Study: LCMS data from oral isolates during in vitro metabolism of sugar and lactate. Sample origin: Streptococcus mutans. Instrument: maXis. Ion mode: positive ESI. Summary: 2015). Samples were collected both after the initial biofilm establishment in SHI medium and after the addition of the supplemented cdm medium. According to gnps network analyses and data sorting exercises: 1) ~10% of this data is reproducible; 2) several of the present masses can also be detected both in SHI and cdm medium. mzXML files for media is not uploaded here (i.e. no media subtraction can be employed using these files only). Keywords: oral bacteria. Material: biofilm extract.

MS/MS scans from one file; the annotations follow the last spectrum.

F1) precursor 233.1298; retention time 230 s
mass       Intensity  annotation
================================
130.0705   171
131.0670   89
132.0804   229        C9H10N+ (loss of C4H7NO2)
142.0682   91
143.0726   247
144.0791   166        C10H10N+ (loss of C3H7NO2)
146.0593   76         C9H8NO+ (loss of C4H9NO)
149.0084   68
159.0917   132        C10H11N2+ (loss of C3H6O2)
170.0150   70
170.0592   75         C11H8NO+ (loss of C2H9NO)
170.0825   70
174.0901   203        C11H12NO+ (loss of C2H5NO)
214.9260   68
215.9513   74
216.1010   1000       C13H14NO2+ (loss of NH3)
217.1017   70
231.1152   72
F2) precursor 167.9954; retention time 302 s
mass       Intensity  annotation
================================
91.0437    14
92.0510    30         C6H6N+ (loss of CS2)
109.0097   107        C6H5S+ (loss of CHNS)
110.0178   39
110.9772   15
124.0213   115        C6H6NS+ (loss of CS)
125.0231   16
126.0153   23
128.9697   15
130.9828   18
134.0054   20
135.0140   281
136.0204   142        C7H6NS+ (loss of S)
137.0272   15
137.0579   15
146.0280   14
165.9808   15
167.9935   1000       C7H6NS2+ precursor
F3) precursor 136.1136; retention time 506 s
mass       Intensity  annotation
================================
119.8726   102
120.0808   204        C8H10N+ (loss of CH4)
121.0890   194
121.1068   52
122.0878   117
136.1126   1000       C9H14N+ precursor
F4) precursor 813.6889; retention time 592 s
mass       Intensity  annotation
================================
124.9965   134        C4HN2O3+
144.0747   139
175.0946   118
184.0738   1000
185.0738   153
288.9013   139
298.9732   160
496.3382   116
543.8871   118
579.9150   123
588.8489   125
591.2661   144
613.1642   120
633.1868   116
644.0886   163
718.9637   151
779.5609   149
813.6859   304        C47H94N2O6P+ precursor
F5) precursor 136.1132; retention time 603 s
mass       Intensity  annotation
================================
104.0508   52
106.0641   108        C7H8N+ (loss of C2H6)
107.0749   125
120.0796   87         C8H10N+ (loss of CH4)
121.0877   385
122.0907   100
134.0942   222
136.1128   1000       C9H14N+ precursor
F6) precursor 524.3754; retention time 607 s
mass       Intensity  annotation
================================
104.1080   156        C5H14NO+
124.9998   187        C2H6O4P+
181.0282   92
184.0735   751
185.0808   64         C9H13O4+
236.9274   69
258.1123   99
262.0226   77
265.1276   69
318.0360   71
341.2995   82
342.3064   65
414.0053   77
433.2507   66
466.3287   67         C23H49NO6P+ (loss of C3H6O)
506.3630   73         C26H53NO6P+ (loss of H2O)
522.3376   89
524.3694   1000       C26H55NO7P+ precursor
F7) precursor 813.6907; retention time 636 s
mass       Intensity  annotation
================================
125.0009   101        C2H6O4P+
181.0085   101
184.0737   1000
185.0772   177
264.2706   114        C18H34N+
315.0863   79
363.0556   99
397.1209   81
456.2752   78
511.1138   93
512.3383   106
565.9628   79
643.9966   86
674.9621   91
744.0463   84
767.7707   83
811.6725   139
813.6804   443        C47H94N2O6P+ precursor
F8) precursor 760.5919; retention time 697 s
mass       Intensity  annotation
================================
128.9569   157
149.1350   135
184.0719   1000       C5H15NO4P+
185.0742   123
226.9626   113
227.9587   152
271.9829   130
277.0609   147
289.2670   133
373.2049   108
429.2101   137
474.8638   128
545.1646   142
557.9053   111
618.1274   120
721.6830   130
759.0334   116
760.5905   152        C42H83NO8P+ precursor
F9) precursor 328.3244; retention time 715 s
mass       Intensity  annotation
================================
95.1102    9
97.1002    10         C7H13+
109.1068   10
137.1303   9          C10H17+ (loss of C10H25NO2)
152.1295   10
224.2300   9
249.2587   10         C18H33+ (loss of C2H9NO2)
253.2066   9
267.2706   30         C18H35O+ (loss of C2H7NO)
268.2801   17
289.2160   10
303.1966   10
310.2265   9
310.3102   68         C20H40NO+ (loss of H2O)
311.2931   140        C20H39O2+ (loss of NH3)
312.2974   44
313.3013   10
328.3207   1000       C20H42NO2+ precursor
F10) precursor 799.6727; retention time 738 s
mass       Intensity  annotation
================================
98.9880    101
134.9969   91         C2H4N2O3P+
166.0630   98
172.1184   84
184.0727   1000       C5H15NO4P+
185.0751   126
202.9858   90
270.0627   78
304.9004   74
339.2910   88
433.8027   95
488.2971   101
685.9622   90
693.4833   81
728.4453   82
797.5811   91
797.6234   138
799.6696   141        C46H92N2O6P+ precursor
F11) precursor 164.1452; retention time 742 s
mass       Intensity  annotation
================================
93.0717    79
120.0753   79
123.0926   82
130.0802   51
134.0946   171        C9H12N+ (loss of C2H6)
134.1496   37
134.1773   42
135.1043   577
136.1101   141
137.1093   64
146.0992   79
147.1057   82
148.1097   86
149.1199   185
162.1269   82
164.1435   1000       C11H18N+ precursor
F12) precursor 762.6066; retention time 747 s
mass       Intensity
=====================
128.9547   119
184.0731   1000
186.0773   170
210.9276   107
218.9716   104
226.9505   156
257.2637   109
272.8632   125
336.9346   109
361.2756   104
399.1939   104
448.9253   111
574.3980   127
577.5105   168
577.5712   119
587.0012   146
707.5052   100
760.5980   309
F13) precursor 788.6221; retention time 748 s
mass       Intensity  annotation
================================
166.0657   57         C12H8N+
184.0732   1000
185.0758   217
200.9552   58
218.9216   68
296.9089   57
386.9821   60
402.3334   58         C26H44NO2+
410.1431   62
494.3454   62
506.1750   93
507.1879   59
604.5710   57
650.6464   61         C42H84NO3+ (loss of C2H3O5P)
785.5352   56
785.6306   89
786.6080   136
788.6299   107
F14) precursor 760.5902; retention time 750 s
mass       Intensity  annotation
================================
169.9998   93         C6H5NO3P+
184.0732   1000
185.9877   76
226.9579   69
362.9420   71
384.8671   66
456.1861   79
577.5264   74
599.4780   72         C35H68O5P+ (loss of C7H15NO3)
612.5193   68
615.5769   95
667.3471   66
691.1013   72
700.4771   66
718.5267   71
756.5516   143
756.9896   74
760.5896   227        C42H83NO8P+ precursor
F15) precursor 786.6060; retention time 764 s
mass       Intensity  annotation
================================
98.9840    49         H4O4P+
132.9857   50
136.1090   65
174.9550   50
184.0732   1000
185.0766   97
186.0798   52
226.9500   64
243.0705   78
245.0709   57
421.3298   75         C26H45O4+
441.8228   60
500.2964   47
542.4862   50         C36H64NO2+
582.8774   53
784.4996   59
784.5633   87
786.6064   330        C44H85NO8P+ precursor
F16) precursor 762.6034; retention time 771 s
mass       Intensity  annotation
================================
124.9991   215        C2H6O4P+
128.1423   132        C8H18N+
158.9659   134
184.0740   1000
216.9237   154
216.9442   138
226.9543   138
270.9801   140
326.2621   136
421.2934   160
578.5262   151
619.5901   140
737.0490   132
759.6287   158
760.5775   175
760.6525   261
760.8491   228
762.5955   241        C42H85NO8P+ precursor
F17) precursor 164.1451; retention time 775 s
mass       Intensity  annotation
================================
107.0894   64
120.0797   38         C8H10N+ (loss of C3H8)
121.0884   64
134.0975   327        C9H12N+ (loss of C2H6)
135.1051   261
136.1078   138
137.0418   38
147.0994   38
147.9998   29
148.1145   72
149.1184   194
162.1270   121
164.1439   1000       C11H18N+ precursor
F18) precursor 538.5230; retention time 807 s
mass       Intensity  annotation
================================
172.1141   95
254.2499   78         C16H32NO+
270.3147   91         C18H40N+
282.2793   1000       C18H36NO+
283.2821   214
284.2957   66         C18H38NO+
285.1689   60
300.2889   219        C18H38NO2+
312.2559   59         C18H34NO3+
328.3178   154        C20H42NO2+
336.9234   69
359.1942   58
404.9085   65
471.1024   87
472.1082   58
473.1039   61
536.6068   332
538.5236   87         C34H68NO3+ precursor
F19) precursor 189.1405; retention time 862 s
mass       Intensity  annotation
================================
107.0894   119
121.0871   94
134.0971   901        C9H12N+ (loss of C3H5N)
135.1056   105
145.0726   84
148.1107   99         C10H14N+ (loss of C2H3N)
149.1200   497
150.1244   250
159.1028   79
161.1047   97
173.1127   86
174.1145   149
175.0947   57
175.1342   86
187.1238   88
189.1375   1000       C12H17N2+ precursor

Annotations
F1 (233.1298): Level 3: C13H16N2O2 | [M+H]+ | Tryptophan ethyl ester or isomer | CCOC(=O)C(N)Cc1c[nH]c2ccccc12
F2 (167.9954): Tentative: 2-Mercaptobenzothiazole (C7H5NS2, [M+H]+), c1cccc2sc(=S)[nH]c12, or a close isomer.
F3 (136.1136): Ion formula C9H14N+; adduct and structure open.
F4 (813.6889): sphingomyelin; SM 42:2;O2; C47H93N2O6P; [M+H]+. Only the total of carbons and double bonds is known.
F5 (136.1132): Ion formula C9H14N+; adduct and structure open. Likely class: Pyridines and derivatives.
F6 (524.3754): Lipid: LPC 18:0 (C26H54NO7P, [M+H]+). Branching and the place of the chain on the backbone are not determined.
F7 (813.6907): [M+H]+ of SM 42:2;O2, C47H93N2O6P (rule-based lipid annotation). Only the total of carbons and double bonds is known.
F8 (760.5919): Fragments are those of a phosphatidylcholine. Mass fits PC 34:1, C42H82NO8P, as [M+H]+. Sum composition; the individual chains are not resolved.
F9 (328.3244): Ion formula C20H42NO2+; adduct and structure open.
F10 (799.6727): SM 41:2;O2, C46H91N2O6P, [M+H]+; sphingomyelin by its class-specific fragments.
F11 (164.1452): C11H18N+; most likely C11H17N as [M+H]+. No structure assigned.
F12 (762.6066): phosphatidylcholine; PC 34:0; C42H84NO8P; [M+H]+. Only the total of carbons and double bonds is known.
F13 (788.6221): [M+H]+ of PC 36:1, C44H86NO8P (rule-based lipid annotation). Only the total of carbons and double bonds is known.
F14 (760.5902): [M+H]+ of PC 34:1, C42H82NO8P (rule-based lipid annotation).
F15 (786.6060): Ion formula C44H85NO8P+; adduct and structure open. Likely class: Glycerophospholipids.
F16 (762.6034): phosphatidylcholine; PC 34:0; C42H84NO8P; [M+H]+.
F17 (164.1451): C11H18N+; most likely C11H17N as [M+H]+. No structure assigned.
F18 (538.5230): Ion formula C34H68NO3+; adduct and structure open.
F19 (189.1405): Ion formula C12H17N2+; adduct and structure open.
